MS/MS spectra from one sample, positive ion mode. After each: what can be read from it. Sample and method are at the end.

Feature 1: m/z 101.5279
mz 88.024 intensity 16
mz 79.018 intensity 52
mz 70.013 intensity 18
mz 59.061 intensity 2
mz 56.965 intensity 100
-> No confident match or formula. Retention time: 5.0 min.

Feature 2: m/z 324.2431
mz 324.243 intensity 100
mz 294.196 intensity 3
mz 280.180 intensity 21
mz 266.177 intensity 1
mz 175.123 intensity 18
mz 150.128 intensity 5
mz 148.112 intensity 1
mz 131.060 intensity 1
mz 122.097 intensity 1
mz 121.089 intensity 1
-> Ion formula C21H30N3+; adduct and structure open. Retention time: 5.4 min.
Fragment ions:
  m/z 122.097 C8H12N+
  m/z 131.060 C8H7N2+
  m/z 148.112 C10H14N+
  m/z 150.128 C10H16N+
  m/z 175.123 C11H15N2+
  m/z 280.180 C18H22N3+ (loss of C3H8)
  m/z 294.196 C19H24N3+ (loss of C2H6)
  m/z 324.243 C21H30N3+ precursor

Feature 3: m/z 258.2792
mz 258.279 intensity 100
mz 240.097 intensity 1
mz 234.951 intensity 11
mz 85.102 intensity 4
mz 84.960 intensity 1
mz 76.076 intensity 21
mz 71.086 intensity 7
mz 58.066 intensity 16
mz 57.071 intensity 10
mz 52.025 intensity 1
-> Likely formula C16H35NO ([M+H]+, ion C16H36NO+). Retention time: 5.5 min.
Fragment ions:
  m/z 57.071 C4H9+
  m/z 58.066 C3H8N+
  m/z 71.086 C5H11+
  m/z 76.076 C3H10NO+
  m/z 85.102 C6H13+
  m/z 258.279 C16H36NO+ precursor

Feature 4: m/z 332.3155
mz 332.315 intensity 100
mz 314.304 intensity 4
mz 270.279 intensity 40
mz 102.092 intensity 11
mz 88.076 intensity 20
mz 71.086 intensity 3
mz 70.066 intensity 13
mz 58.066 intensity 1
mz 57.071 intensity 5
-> Likely formula C19H41NO3 ([M+H]+, ion C19H42NO3+). Retention time: 5.5 min.
Structure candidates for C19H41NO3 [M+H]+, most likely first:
  CCCCCCCCCCCCCN(CCO)CCOCCO (in silico), p=0.20
  something else, p=0.80
Fragment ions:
  m/z 57.071 C4H9+
  m/z 70.066 C4H8N+
  m/z 71.086 C5H11+
  m/z 88.076 C4H10NO+
  m/z 102.092 C5H12NO+
  m/z 270.279 C17H36NO+ (loss of C2H6O2)
  m/z 332.315 C19H42NO3+ precursor

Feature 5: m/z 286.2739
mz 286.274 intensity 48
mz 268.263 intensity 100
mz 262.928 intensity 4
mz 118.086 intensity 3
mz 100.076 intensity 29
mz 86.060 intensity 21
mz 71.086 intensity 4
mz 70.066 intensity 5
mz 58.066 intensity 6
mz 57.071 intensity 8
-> Likely formula C17H35NO2 ([M+H]+, ion C17H36NO2+). Retention time: 5.6 min.
Fragment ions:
  m/z 57.071 C4H9+
  m/z 58.066 C3H8N+
  m/z 70.066 C4H8N+
  m/z 86.060 C4H8NO+
  m/z 100.076 C5H10NO+
  m/z 268.263 C17H34NO+ (loss of H2O)
  m/z 286.274 C17H36NO2+ precursor

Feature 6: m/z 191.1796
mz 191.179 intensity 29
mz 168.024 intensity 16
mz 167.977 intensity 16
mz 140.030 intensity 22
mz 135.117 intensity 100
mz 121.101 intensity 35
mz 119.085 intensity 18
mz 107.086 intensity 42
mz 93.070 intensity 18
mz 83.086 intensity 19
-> Ion formula C14H23+; adduct and structure open. Retention time: 5.7 min.
Fragment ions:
  m/z 83.086 C6H11+
  m/z 93.070 C7H9+ (loss of C7H14)
  m/z 107.086 C8H11+ (loss of C6H12)
  m/z 119.085 C9H11+ (loss of C5H12)
  m/z 121.101 C9H13+ (loss of C5H10)
  m/z 135.117 C10H15+ (loss of C4H8)
  m/z 191.179 C14H23+ precursor

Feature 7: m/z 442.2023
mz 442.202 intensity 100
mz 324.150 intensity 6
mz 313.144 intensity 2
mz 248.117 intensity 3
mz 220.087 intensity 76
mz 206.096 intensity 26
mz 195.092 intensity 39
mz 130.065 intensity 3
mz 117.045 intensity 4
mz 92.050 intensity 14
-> Likely formula C29H23N5 ([M+H]+, ion C29H24N5+). Retention time: 5.7 min.
Fragment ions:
  m/z 92.050 C6H6N+
  m/z 117.045 C7H5N2+
  m/z 195.092 C13H11N2+
  m/z 206.096 C15H12N+
  m/z 220.087 C14H10N3+
  m/z 324.150 C22H18N3+
  m/z 442.202 C29H24N5+ precursor

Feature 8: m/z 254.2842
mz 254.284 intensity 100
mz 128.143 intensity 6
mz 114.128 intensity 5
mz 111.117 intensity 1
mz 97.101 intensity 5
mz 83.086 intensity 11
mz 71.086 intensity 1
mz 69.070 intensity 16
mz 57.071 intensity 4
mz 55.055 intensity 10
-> Likely formula C17H35N ([M+H]+, ion C17H36N+). Retention time: 5.7 min.
Structure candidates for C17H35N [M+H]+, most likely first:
  Solenopsin, CCCCCCCCCCCC1CCCC(C)N1, p=0.30
  2-dodecylpiperidine, CCCCCCCCCCCCC1CCCCN1, p=0.08
  2-tridecylpyrrolidine, CCCCCCCCCCCCCC1CCCN1, p=0.06
  CCCCCCC=CCCCCCCCCNC (in silico), p=0.03
  something else, p=0.53
Fragment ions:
  m/z 55.055 C4H7+
  m/z 57.071 C4H9+
  m/z 69.070 C5H9+
  m/z 71.086 C5H11+
  m/z 83.086 C6H11+
  m/z 97.101 C7H13+
  m/z 111.117 C8H15+
  m/z 114.128 C7H16N+
  m/z 128.143 C8H18N+
  m/z 254.284 C17H36N+ precursor

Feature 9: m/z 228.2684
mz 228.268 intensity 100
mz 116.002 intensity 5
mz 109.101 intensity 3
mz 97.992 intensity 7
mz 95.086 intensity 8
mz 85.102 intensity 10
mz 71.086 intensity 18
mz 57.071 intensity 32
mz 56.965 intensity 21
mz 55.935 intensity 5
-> Ion formula C15H34N+; adduct and structure open. Retention time: 5.8 min.
Fragment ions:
  m/z 57.071 C4H9+
  m/z 71.086 C5H11+
  m/z 85.102 C6H13+
  m/z 228.268 C15H34N+ precursor

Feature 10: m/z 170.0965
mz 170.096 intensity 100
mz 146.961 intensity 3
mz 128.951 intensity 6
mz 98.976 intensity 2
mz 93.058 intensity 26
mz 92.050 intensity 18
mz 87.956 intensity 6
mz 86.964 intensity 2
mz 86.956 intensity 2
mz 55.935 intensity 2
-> Ion formula C12H12N+; adduct and structure open. Retention time: 5.8 min.
Fragment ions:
  m/z 92.050 C6H6N+ (loss of C6H6)
  m/z 93.058 C6H7N+•
  m/z 170.096 C12H12N+ precursor

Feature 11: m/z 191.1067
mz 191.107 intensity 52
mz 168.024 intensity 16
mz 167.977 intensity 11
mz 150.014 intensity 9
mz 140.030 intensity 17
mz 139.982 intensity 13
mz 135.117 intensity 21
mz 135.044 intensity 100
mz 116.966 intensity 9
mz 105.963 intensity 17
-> Ion formula C12H15O2+; adduct and structure open. Retention time: 6.0 min.
Fragment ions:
  m/z 135.044 C8H7O2+ (loss of C4H8)
  m/z 135.117 C10H15+ (loss of C2O2)
  m/z 191.107 C12H15O2+ precursor

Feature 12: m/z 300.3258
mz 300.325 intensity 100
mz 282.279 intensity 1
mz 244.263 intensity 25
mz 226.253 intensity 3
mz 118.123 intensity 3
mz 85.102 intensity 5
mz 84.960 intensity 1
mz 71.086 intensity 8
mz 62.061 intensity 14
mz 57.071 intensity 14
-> Ion formula C19H42NO+; adduct and structure open. Retention time: 6.1 min.
Fragment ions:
  m/z 57.071 C4H9+
  m/z 62.061 C2H8NO+
  m/z 71.086 C5H11+
  m/z 85.102 C6H13+
  m/z 118.123 C6H16NO+
  m/z 226.253 C15H32N+ (loss of C4H10O)
  m/z 244.263 C15H34NO+ (loss of C4H8)
  m/z 300.325 C19H42NO+ precursor

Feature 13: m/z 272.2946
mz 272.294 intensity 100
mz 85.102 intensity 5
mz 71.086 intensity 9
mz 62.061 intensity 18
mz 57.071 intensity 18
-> Likely formula C17H37NO ([M+H]+, ion C17H38NO+). Retention time: 6.1 min.
Structure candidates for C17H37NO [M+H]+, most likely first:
  CCCCCCCCCCCCCC(C)NCCO (in silico), p=0.12
  2-pentadecoxyethanamine, CCCCCCCCCCCCCCCOCCN, p=0.10
  something else, p=0.78
Fragment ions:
  m/z 57.071 C4H9+
  m/z 62.061 C2H8NO+
  m/z 71.086 C5H11+
  m/z 85.102 C6H13+
  m/z 272.294 C17H38NO+ precursor

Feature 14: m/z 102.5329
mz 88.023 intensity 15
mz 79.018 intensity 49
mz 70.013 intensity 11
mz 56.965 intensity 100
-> No annotation. Retention time: 6.1 min.

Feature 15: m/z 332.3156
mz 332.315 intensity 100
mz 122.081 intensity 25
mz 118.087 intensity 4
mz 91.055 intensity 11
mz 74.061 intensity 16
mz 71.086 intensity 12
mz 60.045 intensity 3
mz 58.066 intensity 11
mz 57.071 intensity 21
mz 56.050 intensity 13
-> Ion formula C19H42NO3+; adduct and structure open. Likely class: Organonitrogen compounds. Retention time: 6.1 min.
Structure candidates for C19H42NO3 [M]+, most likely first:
  CCCCCCCCCCCCCCC[N+](O)(CCO)CCO (in silico), p=0.15
  something else, p=0.85
Fragment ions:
  m/z 56.050 C3H6N+
  m/z 57.071 C4H9+
  m/z 58.066 C3H8N+
  m/z 60.045 C2H6NO+
  m/z 71.086 C5H11+
  m/z 74.061 C3H8NO+
  m/z 91.055 C7H7+
  m/z 118.087 C5H12NO2+
  m/z 122.081 C4H12NO3+
  m/z 332.315 C19H42NO3+ precursor

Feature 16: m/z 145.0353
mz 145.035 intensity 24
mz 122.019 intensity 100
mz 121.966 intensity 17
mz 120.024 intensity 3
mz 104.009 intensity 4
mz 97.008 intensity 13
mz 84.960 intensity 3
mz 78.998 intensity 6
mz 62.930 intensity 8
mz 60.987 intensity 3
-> Not annotated. Retention time: 6.2 min.

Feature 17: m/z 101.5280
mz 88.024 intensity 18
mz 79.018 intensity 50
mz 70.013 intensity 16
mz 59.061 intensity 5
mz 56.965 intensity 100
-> Unassigned. Retention time: 6.2 min.

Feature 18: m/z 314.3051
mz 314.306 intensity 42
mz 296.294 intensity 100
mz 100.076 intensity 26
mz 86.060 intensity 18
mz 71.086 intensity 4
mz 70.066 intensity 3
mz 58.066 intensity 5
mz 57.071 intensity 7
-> Likely formula C19H39NO2 ([M+H]+, ion C19H40NO2+). Retention time: 6.3 min.
Fragment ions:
  m/z 57.071 C4H9+
  m/z 58.066 C3H8N+
  m/z 71.086 C5H11+
  m/z 86.060 C4H8NO+
  m/z 100.076 C5H10NO+
  m/z 296.294 C19H38NO+ (loss of H2O)
  m/z 314.306 C19H40NO2+ precursor

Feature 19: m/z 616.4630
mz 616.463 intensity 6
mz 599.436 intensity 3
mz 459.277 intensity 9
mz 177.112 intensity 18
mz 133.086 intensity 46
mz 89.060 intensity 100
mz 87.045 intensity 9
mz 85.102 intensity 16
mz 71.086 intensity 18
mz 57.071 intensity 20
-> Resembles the [M+NH4]+ spectrum of Polidocanol (CCCCCCCCCCCCOCCOCCOCCOCCOCCOCCOCCOCCOCCO, m/z 600.4681); the precursor differs by +O. 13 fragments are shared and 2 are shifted. So [M+NH4]+ of C30H62O11. Suggests an extra oxygen (hydroxylated or oxidized form). The formula is firmer than the structure. Retention time: 6.4 min.
Fragment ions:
  m/z 57.071 C4H9+
  m/z 71.086 C5H11+
  m/z 85.102 C6H13+
  m/z 87.045 C4H7O2+
  m/z 89.060 C4H9O2+
  m/z 133.086 C6H13O3+
  m/z 177.112 C8H17O4+
  m/z 599.436 C30H63O11+ (loss of NH3)
  m/z 616.463 C30H66NO11+ precursor

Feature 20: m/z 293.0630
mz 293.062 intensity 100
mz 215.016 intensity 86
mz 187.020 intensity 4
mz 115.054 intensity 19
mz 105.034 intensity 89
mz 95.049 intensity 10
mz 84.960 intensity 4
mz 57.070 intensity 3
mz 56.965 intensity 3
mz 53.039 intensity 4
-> Likely formula C18H12O2S ([M+H]+, ion C18H13O2S+). Retention time: 6.4 min.
Structure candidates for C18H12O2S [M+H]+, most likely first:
  (5-benzoylthiophen-2-yl)-phenylmethanone, O=C(c1ccccc1)c1ccc(C(=O)c2ccccc2)s1, p=0.27
  (4-benzoylthiophen-2-yl)-phenylmethanone, O=C(c1ccccc1)c1csc(C(=O)c2ccccc2)c1, p=0.04
  something else, p=0.69
Fragment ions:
  m/z 53.039 C4H5+
  m/z 95.049 C6H7O+
  m/z 105.034 C7H5O+
  m/z 115.054 C9H7+
  m/z 215.016 C12H7O2S+ (loss of C6H6)
  m/z 293.062 C18H13O2S+ precursor

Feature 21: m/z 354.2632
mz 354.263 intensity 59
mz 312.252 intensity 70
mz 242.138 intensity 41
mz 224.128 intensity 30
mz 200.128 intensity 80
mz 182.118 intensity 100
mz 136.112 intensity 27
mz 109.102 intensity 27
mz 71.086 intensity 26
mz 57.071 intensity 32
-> Ion formula C20H36NO4+; adduct and structure open. Retention time: 6.5 min.
Fragment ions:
  m/z 57.071 C4H9+
  m/z 71.086 C5H11+
  m/z 109.102 C8H13+
  m/z 136.112 C9H14N+
  m/z 182.118 C10H16NO2+
  m/z 200.128 C10H18NO3+
  m/z 224.128 C12H18NO3+
  m/z 242.138 C12H20NO4+
  m/z 354.263 C20H36NO4+ precursor

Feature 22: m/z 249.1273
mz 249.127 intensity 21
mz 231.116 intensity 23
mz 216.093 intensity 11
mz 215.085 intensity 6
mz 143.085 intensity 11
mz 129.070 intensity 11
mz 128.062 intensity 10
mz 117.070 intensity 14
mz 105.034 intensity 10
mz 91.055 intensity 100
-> Ion formula C18H17O+; adduct and structure open. Retention time: 6.5 min.
Fragment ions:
  m/z 91.055 C7H7+
  m/z 105.034 C7H5O+
  m/z 117.070 C9H9+
  m/z 128.062 C10H8+•
  m/z 129.070 C10H9+
  m/z 143.085 C11H11+
  m/z 215.085 C17H11+ (loss of CH6O)
  m/z 216.093 C17H12+•
  m/z 231.116 C18H15+ (loss of H2O)
  m/z 249.127 C18H17O+ precursor

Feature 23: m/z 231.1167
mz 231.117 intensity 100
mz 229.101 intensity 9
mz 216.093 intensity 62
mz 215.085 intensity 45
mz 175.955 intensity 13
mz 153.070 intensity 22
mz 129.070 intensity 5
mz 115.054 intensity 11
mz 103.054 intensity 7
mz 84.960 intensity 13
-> Ion formula C18H15+; adduct and structure open. Retention time: 6.5 min.
Fragment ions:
  m/z 103.054 C8H7+
  m/z 115.054 C9H7+
  m/z 129.070 C10H9+
  m/z 153.070 C12H9+ (loss of C6H6)
  m/z 215.085 C17H11+ (loss of CH4)
  m/z 216.093 C17H12+•
  m/z 231.117 C18H15+ precursor

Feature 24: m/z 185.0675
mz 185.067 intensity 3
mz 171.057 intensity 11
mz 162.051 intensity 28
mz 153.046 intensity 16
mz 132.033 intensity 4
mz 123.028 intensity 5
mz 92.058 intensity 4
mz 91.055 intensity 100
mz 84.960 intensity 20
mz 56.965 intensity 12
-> Unassigned. Retention time: 6.5 min.

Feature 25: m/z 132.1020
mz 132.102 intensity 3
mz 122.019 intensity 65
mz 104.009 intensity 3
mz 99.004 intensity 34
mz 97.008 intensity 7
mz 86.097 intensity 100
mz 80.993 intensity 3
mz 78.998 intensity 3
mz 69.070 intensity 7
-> Likely formula C6H13NO2 ([M+H]+, ion C6H14NO2+). Retention time: 6.5 min.
Structure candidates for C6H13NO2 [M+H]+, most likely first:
  Leucine, CC(C)CC(N)C(=O)O, p=0.30
  Isoleucine, CCC(C)C(N)C(=O)O, p=0.13
  Norleucine, CCCCC(N)C(=O)O, p=0.03
  something else, p=0.54
Fragment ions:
  m/z 69.070 C5H9+ (loss of CH5NO2)
  m/z 86.097 C5H12N+ (loss of CH2O2)
  m/z 132.102 C6H14NO2+ precursor

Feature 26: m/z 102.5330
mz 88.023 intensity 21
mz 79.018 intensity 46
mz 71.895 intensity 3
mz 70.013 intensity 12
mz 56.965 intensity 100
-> Unknown. Retention time: 6.7 min.

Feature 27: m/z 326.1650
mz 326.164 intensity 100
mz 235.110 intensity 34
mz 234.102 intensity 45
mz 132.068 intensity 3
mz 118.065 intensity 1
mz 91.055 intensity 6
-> Ion formula probably C22H20N3+. Retention time: 6.7 min.
Fragment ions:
  m/z 91.055 C7H7+
  m/z 234.102 C15H12N3+ (loss of C7H8)
  m/z 235.110 C15H13N3+•
  m/z 326.164 C22H20N3+ precursor

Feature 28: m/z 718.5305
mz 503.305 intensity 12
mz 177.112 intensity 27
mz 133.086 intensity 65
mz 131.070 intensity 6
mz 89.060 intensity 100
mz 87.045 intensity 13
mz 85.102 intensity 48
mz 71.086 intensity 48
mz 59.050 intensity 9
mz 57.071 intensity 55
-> Likely formula C35H72O13 ([M+NH4]+, ion C35H76NO13+). Retention time: 6.7 min.
Structure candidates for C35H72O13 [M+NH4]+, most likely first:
  CCCCCCCCCCCOCCOCCOCCOCCOCCOCCOCCOCCOCCOCCOCCOCCO, p=0.48
  something else, p=0.52
Fragment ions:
  m/z 57.071 C4H9+
  m/z 59.050 C3H7O+
  m/z 71.086 C5H11+
  m/z 85.102 C6H13+
  m/z 87.045 C4H7O2+
  m/z 89.060 C4H9O2+
  m/z 131.070 C6H11O3+
  m/z 133.086 C6H13O3+
  m/z 177.112 C8H17O4+

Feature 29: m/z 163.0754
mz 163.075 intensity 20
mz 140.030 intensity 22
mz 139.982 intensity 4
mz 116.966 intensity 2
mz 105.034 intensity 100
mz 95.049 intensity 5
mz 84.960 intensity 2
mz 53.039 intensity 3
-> Ion formula C10H11O2+; adduct and structure open. Retention time: 6.8 min.
Structure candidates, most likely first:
  3-hydroxypropyl benzoate, O=C(OCCCO)c1ccccc1 as [M+H-H2O]+, p=0.05
  Benzoylacetone, CC(=O)CC(=O)c1ccccc1 as [M+H]+, p=0.05
  Allyl benzoate, C=CCOC(=O)c1ccccc1 as [M+H]+, p=0.04
  something else, p=0.86
Fragment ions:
  m/z 95.049 C6H7O+ (loss of C4H4O)
  m/z 105.034 C7H5O+ (loss of C3H6O)
  m/z 163.075 C10H11O2+ precursor

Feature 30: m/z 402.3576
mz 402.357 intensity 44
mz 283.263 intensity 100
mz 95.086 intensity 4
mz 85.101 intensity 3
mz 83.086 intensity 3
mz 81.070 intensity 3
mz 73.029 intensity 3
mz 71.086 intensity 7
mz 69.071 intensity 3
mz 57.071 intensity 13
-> Ion formula C23H48NO4+; adduct and structure open. Retention time: 6.8 min.
Fragment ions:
  m/z 57.071 C4H9+
  m/z 71.086 C5H11+
  m/z 283.263 C18H35O2+
  m/z 402.357 C23H48NO4+ precursor

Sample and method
MS platform: Q Exactive Plus
Preparation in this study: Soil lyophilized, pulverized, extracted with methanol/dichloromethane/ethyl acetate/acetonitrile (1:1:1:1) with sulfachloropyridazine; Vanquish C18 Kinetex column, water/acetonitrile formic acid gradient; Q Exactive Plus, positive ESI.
State: OK
Method: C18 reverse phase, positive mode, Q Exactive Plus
Material: backyard soil
Setting: city: Oklahoma City
Extract: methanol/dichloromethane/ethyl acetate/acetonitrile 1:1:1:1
Dataset: Universtiy of Oklahoma USA soils 2019
Accession: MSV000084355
